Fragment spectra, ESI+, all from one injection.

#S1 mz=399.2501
{"x": [55.0546, 57.0702, 59.0495, 71.0856, 73.0282, 83.0856, 85.1012, 98.9844, 101.0599, 101.0961, 111.0441, 129.0548, 143.0103, 147.0654, 199.0731, 296.9663, 299.1621, 399.2523], "i": [286, 999, 67, 285, 59, 351, 133, 120, 230, 586, 252, 323, 125, 274, 772, 61, 414, 100], "label": ["C4H7+", "C4H9+", "C3H7O+", "C5H11+", "C3H5O2+", "C6H11+", "C6H13+", "H4O4P+", "C5H9O2+", "C6H13O+", "C6H7O2+", "C6H9O3+", "C2H8O5P+", "C6H11O4+", "C6H16O5P+", "", "C12H28O6P+", "precursor"]}
Interpretation: [M+H]+ of C18H39O7P: Tri(butoxyethyl)phosphate, CCCCOCCOP(=O)(OCCOCCCC)OCCOCCCC, or an isomer much like it. Likely class: Organic phosphoric acids and derivatives. Estimated probability 0.98. Retention 5 s.
Possible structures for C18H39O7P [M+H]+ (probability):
  48% Tri(butoxyethyl)phosphate, CCCCOCCOP(=O)(OCCOCCCC)OCCOCCCC
  52% none of these

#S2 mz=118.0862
{"x": [56.0498, 57.0338, 58.0653, 59.0606, 59.0731, 61.0286, 69.0335, 71.0491, 72.0444, 72.0808, 73.0284, 74.0600, 75.0441, 76.9329, 87.0552, 89.0597, 91.0542, 118.0861], "i": [38, 33, 68, 94, 57, 27, 39, 34, 126, 416, 65, 84, 20, 34, 21, 36, 275, 999], "label": ["C3H6N+ (C2H6O2 lost)", "C3H5O+ (C2H7NO lost)", "C3H8N+ (C2H4O2 lost)", "", "", "C2H5O2+ (C3H7N lost)", "C4H5O+ (CH7NO lost)", "C4H7O+ (CH5NO lost)", "C3H6NO+ (C2H6O lost)", "C4H10N+ (CH2O2 lost)", "C3H5O2+ (C2H7N lost)", "C3H8NO+ (C2H4O lost)", "C3H7O2+ (C2H5N lost)", "", "", "C4H9O2+ (CH3N lost)", "", "precursor"]}
Interpretation: Composition C5H12NO2+; not identified further. Estimated probability 1.00. Retention 6 s.

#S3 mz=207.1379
{"x": [71.0492, 81.0700, 95.0854, 107.0854, 109.0647, 109.1011, 119.0854, 123.0803, 137.0960, 147.0804, 147.1164, 149.0959, 161.0594, 161.0957, 161.1328, 165.1272, 189.1273, 207.1376], "i": [323, 213, 440, 280, 246, 189, 209, 362, 690, 197, 261, 639, 250, 201, 252, 217, 286, 999], "label": ["C4H7O+", "C6H9+", "C7H11+", "C8H11+", "C7H9O+ (C6H10O lost)", "C8H13+ (C5H6O2 lost)", "C9H11+ (C4H8O2 lost)", "C8H11O+ (C5H8O lost)", "C9H13O+ (C4H6O lost)", "C10H11O+ (C3H8O lost)", "C11H15+ (C2H4O2 lost)", "C10H13O+ (C3H6O lost)", "", "C11H13O+ (C2H6O lost)", "C12H17+ (CH2O2 lost)", "C11H17O+ (C2H2O lost)", "C13H17O+ (H2O lost)", "precursor"]}
Interpretation: Composition C13H19O2+; not identified further. Estimated probability 0.99. Retention 6 s.

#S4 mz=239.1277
{"x": [57.0701, 67.0543, 69.0699, 71.0855, 81.0699, 83.0856, 85.1012, 89.0596, 95.0490, 95.0855, 99.0441, 109.1011, 133.0858, 153.0907, 179.1065, 193.1225, 221.1165, 239.1274], "i": [374, 219, 202, 262, 242, 151, 151, 999, 240, 448, 200, 299, 384, 256, 176, 144, 230, 151], "label": ["C4H9+", "C5H7+", "C5H9+", "C5H11+", "C6H9+", "C6H11+", "C6H13+", "C4H9O2+", "C6H7O+", "C7H11+", "C5H7O2+", "C8H13+", "C6H13O3+", "C9H13O2+ (C4H6O2 lost)", "C11H15O2+ (C2H4O2 lost)", "C12H17O2+ (CH2O2 lost)", "C13H17O3+ (H2O lost)", "precursor"]}
Interpretation: Ion C13H19O4+, likely [M+H]+ of C13H18O4; structure open. Estimated probability 0.93. Retention 7 s.

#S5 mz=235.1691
{"x": [57.0701, 71.0492, 81.0698, 95.0855, 101.0595, 107.0855, 109.1011, 113.9638, 121.1011, 131.9745, 147.1166, 175.0753, 179.1064, 193.9299, 211.9401, 217.1015, 217.1945, 235.1692], "i": [141, 29, 62, 77, 88, 26, 51, 98, 27, 48, 31, 51, 222, 62, 79, 50, 53, 999], "label": ["C4H9+", "C4H7O+", "C6H9+", "C7H11+", "C5H9O2+", "C8H11+", "C8H13+", "", "C9H13+", "", "C11H15+ (C4H8O2 lost)", "", "C11H15O2+ (C4H8 lost)", "", "", "", "", "precursor"]}
Interpretation: Composition C15H23O2+; not identified further. Estimated probability 1.00. Retention 7 s.
Possible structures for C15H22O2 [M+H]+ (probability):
  25% Polygodial, CC1(C)CCCC2(C)C(C=O)C(C=O)=CCC12
  75% none of these

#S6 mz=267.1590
{"x": [57.0702, 69.0699, 71.0855, 73.0283, 81.0700, 83.0854, 89.0596, 95.0856, 97.1011, 99.0441, 109.0648, 109.1012, 121.1011, 123.0802, 133.0859, 209.1167, 249.1483, 267.1579], "i": [370, 245, 223, 810, 352, 198, 999, 470, 250, 256, 207, 345, 206, 218, 333, 369, 353, 180], "label": ["C4H9+", "C5H9+", "C5H11+", "C3H5O2+", "C6H9+", "C6H11+", "", "C7H11+", "C7H13+", "C5H7O2+", "C7H9O+", "C8H13+", "C9H13+", "C8H11O+", "", "C12H17O3+ (C3H6O lost)", "C15H21O3+ (H2O lost)", "precursor"]}
Interpretation: Composition C15H23O4+; not identified further. Estimated probability 0.99. Retention 7 s.

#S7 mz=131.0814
{"x": [57.0337, 67.0542, 69.0698, 71.0490, 85.0284, 85.0760, 86.0599, 87.0441, 88.0042, 88.0755, 89.0595, 90.0549, 95.0853, 97.0095, 103.0541, 114.0550, 125.9611, 131.0812], "i": [54, 52, 57, 59, 114, 859, 199, 76, 252, 58, 57, 462, 67, 199, 170, 266, 77, 999], "label": ["C3H5O+ (C2H6N2O lost)", "", "", "C4H7O+ (CH4N2O lost)", "C4H5O2+ (CH6N2 lost)", "C4H9N2+ (CH2O2 lost)", "C4H8NO+ (CH3NO lost)", "C4H7O2+ (CH4N2 lost)", "", "C4H10NO+ (HNCO lost)", "C4H9O2+ (CH2N2 lost)", "C3H8NO2+ (C2H3N lost)", "", "", "", "C5H8NO2+ (NH3 lost)", "", "precursor"]}
Interpretation: Composition C5H11N2O2+; not identified further. Estimated probability 1.00. Retention 8 s.

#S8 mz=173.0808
{"x": [57.0338, 57.0701, 67.0543, 69.0699, 71.0492, 81.0700, 85.0283, 85.0647, 89.0710, 95.0855, 99.0440, 109.1012, 113.0232, 113.0596, 120.0236, 149.9609, 167.9722, 173.0811], "i": [204, 240, 215, 274, 398, 323, 461, 237, 202, 423, 539, 267, 999, 444, 203, 526, 204, 256], "label": ["C3H5O+", "C4H9+", "C5H7+", "C5H9+", "C4H7O+", "C6H9+ (C2H4O4 lost)", "C4H5O2+ (C4H8O2 lost)", "C5H9O+ (C3H4O3 lost)", "", "C7H11+ (CH2O4 lost)", "C5H7O2+ (C3H6O2 lost)", "", "C5H5O3+ (C3H8O lost)", "C6H9O2+ (C2H4O2 lost)", "", "", "", "precursor"]}
Interpretation: Ion C8H13O4+, likely [M+H]+ of C8H12O4; structure open. Estimated probability 0.91. Retention 10 s.

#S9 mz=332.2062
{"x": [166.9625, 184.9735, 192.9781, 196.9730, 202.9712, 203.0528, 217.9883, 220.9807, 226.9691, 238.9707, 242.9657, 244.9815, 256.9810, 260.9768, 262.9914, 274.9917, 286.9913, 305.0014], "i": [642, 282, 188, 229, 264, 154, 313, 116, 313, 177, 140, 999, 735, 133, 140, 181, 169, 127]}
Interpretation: Unknown. Retention 14 s.

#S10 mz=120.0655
{"x": [56.0497, 57.0337, 57.0531, 58.0654, 72.0808, 73.0840, 74.0600, 75.0633, 84.0443, 93.0447, 102.0549, 102.0913, 110.0712, 120.0653], "i": [454, 18, 11, 45, 16, 30, 999, 24, 38, 126, 281, 81, 13, 90], "label": ["C3H6N+ (CH2O2 + H2O lost)", "", "", "C3H8N+ (CH2O3 lost)", "", "", "C3H8NO+ (CH2O2 lost)", "", "", "", "C4H8NO2+ (H2O lost)", "", "", "precursor"]}
Interpretation: Ion C4H10NO3+, likely [M+H]+ of C4H9NO3; structure open. Likely class: Carboxylic acids and derivatives. Estimated probability 0.99. Retention 15 s.
Possible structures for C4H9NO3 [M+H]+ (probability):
  16% threonine, CC(O)C(N)C(=O)O
  84% none of these

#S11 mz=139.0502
{"x": [56.9650, 74.0964, 93.0446, 95.0603, 97.0396, 121.0395, 122.0430, 139.0501], "i": [36, 37, 39, 105, 10, 868, 45, 999], "label": ["", "", "C5H5N2+ (CH2O2 lost)", "C5H7N2+ (CO2 lost)", "C4H5N2O+ (C2H2O lost)", "C6H5N2O+ (H2O lost)", "", "precursor"]}
Interpretation: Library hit: Urocanic acid; C6H6N2O2; [M+H]+; O=C(O)C=Cc1c[nH]cn1. A positional isomer or stereoisomer could give the same spectrum. Belongs to Azoles. Retention 16 s.

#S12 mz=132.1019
{"x": [69.0699, 70.0651, 74.0236, 86.0600, 86.0963, 87.0553, 87.0997, 88.0756, 90.0549, 114.0913, 115.0865, 116.0705, 132.1018], "i": [49, 465, 22, 22, 999, 21, 44, 14, 216, 24, 47, 283, 144], "label": ["C5H9+ (CH5NO2 lost)", "C4H8N+ (C2H6O2 lost)", "", "", "C5H12N+ (CH2O2 lost)", "", "", "", "C3H8NO2+ (C3H6 lost)", "", "", "C5H10NO2+ (CH4 lost)", "precursor"]}
Interpretation: Composition C6H14NO2+; not identified further. Likely class: Carboxylic acids and derivatives. Estimated probability 1.00. Retention 16 s.

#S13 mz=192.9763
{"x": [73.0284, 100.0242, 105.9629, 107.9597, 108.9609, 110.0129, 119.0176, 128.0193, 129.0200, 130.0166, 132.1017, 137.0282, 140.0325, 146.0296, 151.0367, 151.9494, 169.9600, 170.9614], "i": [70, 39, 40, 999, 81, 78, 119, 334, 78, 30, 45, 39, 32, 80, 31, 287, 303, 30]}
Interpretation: Not annotated. Retention 17 s.

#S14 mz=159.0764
{"x": [70.0651, 72.0807, 86.0599, 88.0392, 92.0342, 96.0443, 100.0242, 101.0396, 102.0548, 113.0708, 114.0548, 114.0911, 115.0864, 116.0704, 128.0190, 142.0497, 146.0296, 159.0762], "i": [999, 43, 63, 67, 41, 39, 38, 38, 95, 884, 278, 47, 111, 54, 180, 36, 76, 366], "label": ["C4H8N+ (C2H3NO3 lost)", "C4H10N+ (C2HNO3 lost)", "C4H8NO+ (C2H3NO2 lost)", "C3H6NO2+ (C3H5NO lost)", "C2H6NO3+ (C4H5N lost)", "", "", "", "C4H8NO2+ (C2H3NO lost)", "C5H9N2O+ (CH2O2 lost)", "C5H8NO2+ (CH3NO lost)", "", "C5H11N2O+ (CO2 lost)", "C5H10NO2+ (HNCO lost)", "", "", "", "precursor"]}
Interpretation: Composition C6H11N2O3+; not identified further. Estimated probability 1.00. Retention 19 s.

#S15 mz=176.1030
{"x": [60.0558, 70.0651, 72.0807, 84.9595, 86.0599, 112.0755, 113.0708, 114.0548, 114.0740, 115.0864, 116.0704, 130.0862, 130.0973, 141.0656, 158.0924, 159.0761, 160.0799, 176.1036], "i": [72, 393, 28, 29, 23, 37, 432, 77, 17, 155, 180, 45, 33, 21, 25, 999, 47, 39], "label": ["", "C4H8N+", "", "", "C4H8NO+ (C2H6N2O2 lost)", "", "C5H9N2O+ (CH5NO2 lost)", "C5H8NO2+ (CH6N2O lost)", "", "C5H11N2O+ (CH3NO2 lost)", "C5H10NO2+ from *CCCC(N)C(=O)O", "", "C5H12N3O+ (CH2O2 lost)", "C6H9N2O2+ (H2O + NH3 lost)", "", "C6H11N2O3+ (NH3 lost)", "", "precursor"]}
Interpretation: Citrulline, C6H13N3O3, [M+H]+, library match (level 2). SMILES O=C(N)NCCCC(N)C(=O)O. Compound class: Organic acids and derivatives / Carboxylic acids and derivatives. Retention 20 s.

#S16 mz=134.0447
{"x": [70.0651, 71.0685, 74.0236, 74.0600, 86.0964, 87.0552, 87.0996, 88.0392, 88.0756, 89.0425, 102.0913, 106.0862, 111.0232, 116.0341, 116.0705, 117.0741, 120.0235, 134.0457], "i": [233, 22, 999, 24, 47, 21, 92, 832, 151, 23, 51, 89, 36, 134, 181, 20, 50, 72], "label": ["", "", "C2H4NO2+ (C2H4O2 lost)", "", "", "", "", "C3H6NO2+ (CH2O2 lost)", "", "", "", "", "", "C4H6NO3+ (H2O lost)", "", "", "", "precursor"]}
Interpretation: [M+H]+ of C4H7NO4: Aspartic acid, NC(CC(=O)O)C(=O)O. Likely class: Carboxylic acids and derivatives. Estimated probability 0.95. Retention 20 s.
Possible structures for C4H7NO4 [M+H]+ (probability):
  95% Aspartic acid, NC(CC(=O)O)C(=O)O
  5% none of these

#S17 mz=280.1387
{"x": [72.0807, 84.0807, 118.0861, 127.0388, 130.0862, 146.0810, 149.0231, 174.9685, 186.9687, 196.0964, 198.1122, 216.1228, 234.1333, 244.1177, 253.0002, 262.1282, 263.1317, 280.1404], "i": [173, 70, 221, 77, 283, 75, 98, 67, 74, 68, 113, 518, 143, 462, 59, 999, 73, 59], "label": ["C4H10N+", "C5H10N+", "C5H12NO2+", "C6H7O3+", "C6H12NO2+", "C6H12NO3+", "C8H5O3+", "", "", "C10H14NO3+ (CH8O4 lost)", "C10H16NO3+ (CH6O4 lost)", "C10H18NO4+ (CH2O2 + H2O lost)", "C10H20NO5+ (CH2O2 lost)", "C11H18NO5+ (2 H2O lost)", "", "C11H20NO6+ (H2O lost)", "", "precursor"]}
Interpretation: Ion C11H22NO7+, likely [M+H]+ of C11H21NO7; structure open. Likely class: Carboxylic acids and derivatives. Estimated probability 0.98. Retention 22 s.
Possible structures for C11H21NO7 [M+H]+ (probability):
  16% N-(1-Deoxy-1-fructosyl)valine, CC(C)C(NCC1(O)OC(CO)C(O)C1O)C(=O)O
  8% CC(C)C(NCC(=O)C(O)C(O)C(O)CO)C(=O)O
  7% N-(1-deoxy-fructopyranos-1-yl)-valine betaine, CC(C)C(NCC1(O)OCC(O)C(O)C1O)C(=O)O
  69% none of these

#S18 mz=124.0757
{"x": [55.0545, 67.0543, 69.0335, 79.0541, 80.0494, 81.0698, 83.0490, 95.0490, 95.0853, 96.0443, 96.0524, 96.0806, 97.0284, 97.0647, 107.0853, 111.0232, 112.0391, 124.0756], "i": [5, 11, 8, 21, 13, 17, 7, 43, 9, 31, 6, 12, 16, 21, 7, 14, 7, 999], "label": ["C4H7+ (C3H3NO lost)", "C5H7+ (C2H3NO lost)", "C4H5O+ (C3H5N lost)", "C6H7+ (CH3NO lost)", "C5H6N+ (C2H4O lost)", "C6H9+ (HNCO lost)", "C5H7O+ (C2H3N lost)", "C6H7O+ (CH3N lost)", "", "C5H6NO+ (C2H4 lost)", "", "C6H10N+ (CO lost)", "", "C6H9O+ (HCN lost)", "", "", "", "precursor"]}
Interpretation: Composition C7H10NO+; not identified further. Estimated probability 0.97. Retention 23 s.

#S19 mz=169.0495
{"x": [81.0698, 89.0596, 95.0854, 109.0283, 109.0647, 111.0439, 113.9635, 123.0803, 126.0310, 128.9506, 130.9817, 131.9739, 141.0544, 144.9973, 146.9612, 151.0755, 151.0962, 169.0492], "i": [78, 157, 89, 355, 127, 87, 134, 172, 149, 155, 87, 96, 999, 233, 176, 100, 82, 834], "label": ["C6H9+ (C2O4 lost)", "", "", "C6H5O2+ (C2H4O2 lost)", "", "C6H7O2+ (C2H2O2 lost)", "", "", "C6H6O3+•", "", "", "", "C7H9O3+ (CO lost)", "", "", "", "", "precursor"]}
Interpretation: Ion C8H9O4+, likely [M+H]+ of C8H8O4; structure open. Estimated probability 0.94. Retention 24 s.
Possible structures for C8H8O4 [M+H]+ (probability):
  9% 2,6-Dimethoxyquinone, COC1=CC(=O)C=C(OC)C1=O
  5% 2,5-dihydroxy-4-methoxybenzaldehyde, COc1cc(O)c(C=O)cc1O
  86% none of these

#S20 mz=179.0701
{"x": [55.0181, 56.9650, 73.0284, 91.0542, 105.0335, 105.0699, 119.0491, 133.0649, 133.1012, 137.0597, 147.0439, 148.0477, 151.0755, 155.9745, 157.0177, 161.0596, 166.0290, 179.0709], "i": [233, 115, 470, 98, 106, 110, 421, 158, 69, 115, 999, 61, 82, 94, 388, 410, 70, 644], "label": ["C3H3O+", "", "C3H5O2+", "C7H7+ (C3H4O3 lost)", "C7H5O+ (C3H6O2 lost)", "C8H9+ (C2H2O3 lost)", "C8H7O+ (C2H4O2 lost)", "C9H9O+ (CH2O2 lost)", "", "C8H9O2+ (C2H2O lost)", "C9H7O2+ (CH4O lost)", "", "C9H11O2+ (CO lost)", "", "", "C10H9O2+ (H2O lost)", "", "precursor"]}
Interpretation: Ion C10H11O3+, likely [M+H]+ of C10H10O3; structure open. Estimated probability 0.80. Retention 26 s.
Possible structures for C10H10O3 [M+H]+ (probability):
  15% Methyl 4-hydroxycinnamate, COC(=O)C=Cc1ccc(O)cc1
  14% Coniferyl aldehyde, COc1cc(C=CC=O)ccc1O
  3% 3-(3-hydroxy-4-methoxyphenyl)prop-2-enal, COc1ccc(C=CC=O)cc1O
  68% none of these

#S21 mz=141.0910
{"x": [55.0182, 67.0543, 71.0492, 72.9371, 81.0698, 85.0284, 95.0491, 95.0854, 97.0647, 98.0600, 98.0680, 99.0439, 109.0284, 113.9636, 123.0803, 124.0755, 131.9741, 141.0909], "i": [61, 62, 55, 45, 75, 46, 121, 188, 999, 66, 49, 47, 82, 101, 77, 74, 72, 134], "label": ["C3H3O+ (C5H10O lost)", "C5H7+ (C3H6O2 lost)", "C4H7O+ (C4H6O lost)", "", "C6H9+ (C2H4O2 lost)", "C4H5O2+ (C4H8 lost)", "C6H7O+ (C2H6O lost)", "C7H11+ (CH2O2 lost)", "C6H9O+ (C2H4O lost)", "", "", "C5H7O2+ (C3H6 lost)", "", "", "C8H11O+ (H2O lost)", "", "", "precursor"]}
Interpretation: Composition C8H13O2+; not identified further. Estimated probability 0.99. Retention 26 s.

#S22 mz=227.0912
{"x": [93.0698, 100.1120, 107.0491, 109.1011, 121.0647, 131.0490, 137.0596, 140.0465, 149.0596, 155.0701, 159.0439, 167.0701, 168.0738, 177.0543, 178.0578, 209.0786, 209.1674, 227.0906], "i": [29, 96, 27, 25, 88, 40, 64, 28, 161, 36, 49, 999, 44, 389, 27, 111, 27, 60], "label": ["", "", "", "", "C8H9O+", "", "C8H9O2+ (C3H6O3 lost)", "", "C9H9O2+ (C2H6O3 lost)", "", "C10H7O2+ (CH8O3 lost)", "C9H11O3+ (C2H4O2 lost)", "", "C10H9O3+ (CH6O2 lost)", "", "", "", "precursor"]}
Interpretation: Ion C11H15O5+, likely [M+H]+ of C11H14O5; structure open. Estimated probability 0.99. Retention 27 s.

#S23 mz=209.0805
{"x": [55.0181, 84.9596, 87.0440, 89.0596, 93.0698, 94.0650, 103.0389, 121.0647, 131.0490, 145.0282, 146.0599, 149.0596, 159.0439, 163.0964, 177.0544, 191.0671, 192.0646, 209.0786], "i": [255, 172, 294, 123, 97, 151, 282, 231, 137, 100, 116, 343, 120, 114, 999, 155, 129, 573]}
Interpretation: No annotation. Retention 27 s.

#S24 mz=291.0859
{"x": [70.0652, 88.0757, 95.0491, 123.0439, 124.0470, 127.0388, 130.0861, 139.0389, 140.0423, 147.0439, 151.0386, 161.0595, 165.0545, 171.1009, 173.0807, 179.0700, 207.0651, 291.0863], "i": [24, 34, 27, 514, 25, 19, 56, 999, 41, 174, 29, 40, 167, 31, 99, 34, 102, 72], "label": ["", "", "C6H7O+", "C7H7O2+", "", "", "", "C7H7O3+", "", "C9H7O2+", "C8H7O3+", "C10H9O2+", "C9H9O3+", "", "", "C10H11O3+", "C11H11O4+ (C4H4O2 lost)", "precursor"]}
Interpretation: C15H14O6, seen as [M+H]+. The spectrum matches epicatechin, Oc1cc(O)c2c(c1)OC(c1ccc(O)c(O)c1)C(O)C2 (MSI level 2). The spectrum does not separate it from 3`,4,4`,5,7-Pentahydroxyflavan (Oc1cc(O)c2c(c1)OC(c1ccc(O)c(O)c1)CC2O). (Phenylpropanoids and polyketides / Flavonoids). Retention 29 s.

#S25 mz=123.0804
{"x": [56.9650, 67.0543, 70.0126, 79.0178, 79.0542, 80.0494, 81.0698, 88.0231, 93.0698, 95.0257, 95.0491, 95.0854, 96.0443, 96.0525, 105.0334, 105.0698, 112.0392, 123.0803], "i": [118, 262, 49, 494, 128, 83, 188, 375, 34, 32, 999, 293, 204, 41, 51, 53, 52, 711], "label": ["", "C5H7+ (C3H4O lost)", "", "C5H3O+ (C3H8 lost)", "C6H7+ (C2H4O lost)", "", "C6H9+ (C2H2O lost)", "", "", "", "C6H7O+ (C2H4 lost)", "C7H11+ (CO lost)", "", "", "", "C8H9+ (H2O lost)", "", "precursor"]}
Interpretation: Composition C8H11O+; not identified further. May be an in-source fragment. Estimated probability 0.99. Retention 30 s.

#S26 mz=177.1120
{"x": [58.0653, 81.0698, 88.0216, 89.0596, 91.0542, 95.0855, 97.0647, 98.0680, 118.0861, 119.0491, 123.0802, 125.0025, 132.0806, 141.0909, 142.0943, 149.0596, 149.0959, 159.0768], "i": [76, 70, 32, 69, 43, 69, 949, 43, 33, 174, 103, 31, 29, 999, 57, 45, 31, 47], "label": ["", "C6H9+ (C2H8O4 lost)", "", "C4H9O2+ (C4H8O2 lost)", "C7H7+ (CH10O4 lost)", "C7H11+ (CH6O4 lost)", "C6H9O+ (C2H8O3 lost)", "", "", "", "C8H11O+ (3 H2O lost)", "", "", "C8H13O2+ (2 H2O lost)", "", "", "", ""]}
Interpretation: Ion C8H17O4+, likely [M+H]+ of C8H16O4; structure open. Estimated probability 0.95. Retention 30 s.
Possible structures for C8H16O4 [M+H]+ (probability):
  18% CC(O)C1(O)CCC(O)OC1C (in silico)
  4% 2,3-Dihydropyrenophorolic acid, CC(O)CCC(O)CCC(=O)O
  78% none of these

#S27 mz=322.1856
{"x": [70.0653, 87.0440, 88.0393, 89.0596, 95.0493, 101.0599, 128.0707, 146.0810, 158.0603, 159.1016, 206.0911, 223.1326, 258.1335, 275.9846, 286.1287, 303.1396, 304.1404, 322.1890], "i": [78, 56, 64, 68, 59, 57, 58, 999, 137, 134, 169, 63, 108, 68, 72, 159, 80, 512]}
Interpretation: Unassigned. Retention 31 s.

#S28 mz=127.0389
{"x": [53.0389, 55.0181, 55.0545, 57.0338, 71.0492, 79.0542, 81.0335, 81.0698, 82.0651, 83.0490, 85.0283, 85.0647, 99.0441, 99.0804, 100.0755, 109.0284, 109.0647, 127.0389], "i": [22, 23, 21, 23, 57, 36, 104, 194, 44, 190, 114, 57, 29, 53, 35, 245, 71, 999], "label": ["C4H5+ (C2H2O3 lost)", "C3H3O+ (C3H4O2 lost)", "C4H7+ (C2O3 lost)", "C3H5O+ (C3H2O2 lost)", "C4H7O+ (C2O2 lost)", "", "C5H5O+ (CH2O2 lost)", "", "", "C5H7O+ (CO2 lost)", "C4H5O2+ (C2H2O lost)", "", "C5H7O2+ (CO lost)", "", "", "C6H5O2+ (H2O lost)", "", "precursor"]}
Interpretation: Composition C6H7O3+; not identified further. Estimated probability 1.00. Retention 32 s.

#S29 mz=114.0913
{"x": [67.0543, 68.0495, 69.0335, 69.0699, 70.0651, 71.0491, 72.0807, 72.9371, 73.0647, 79.0542, 86.0599, 87.0439, 90.9476, 96.0442, 96.0807, 97.0284, 97.0648, 114.0912], "i": [19, 35, 67, 185, 23, 23, 13, 42, 27, 49, 21, 23, 28, 13, 41, 16, 37, 999], "label": ["C5H7+ (CH5NO lost)", "C4H6N+ (C2H6O lost)", "C4H5O+ (C2H7N lost)", "C5H9+ (CH3NO lost)", "C4H8N+ (C2H4O lost)", "C4H7O+ (C2H5N lost)", "C4H10N+ (C2H2O lost)", "", "C4H9O+ (C2H3N lost)", "C6H7+ (H2O + NH3 lost)", "C4H8NO+ (C2H4 lost)", "", "", "", "C6H10N+ (H2O lost)", "", "C6H9O+ (NH3 lost)", "precursor"]}
Interpretation: Composition C6H12NO+; not identified further. Estimated probability 1.00. Retention 33 s.

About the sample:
Source given for the study: built environment
Mass spectrometer: Q Exactive
Material: wood surface swab
Extract: 50% ethanol
Setting: office building
Method: C18 positive ESI Q Exactive Plus
Surface location: couch_Rarmrest
Data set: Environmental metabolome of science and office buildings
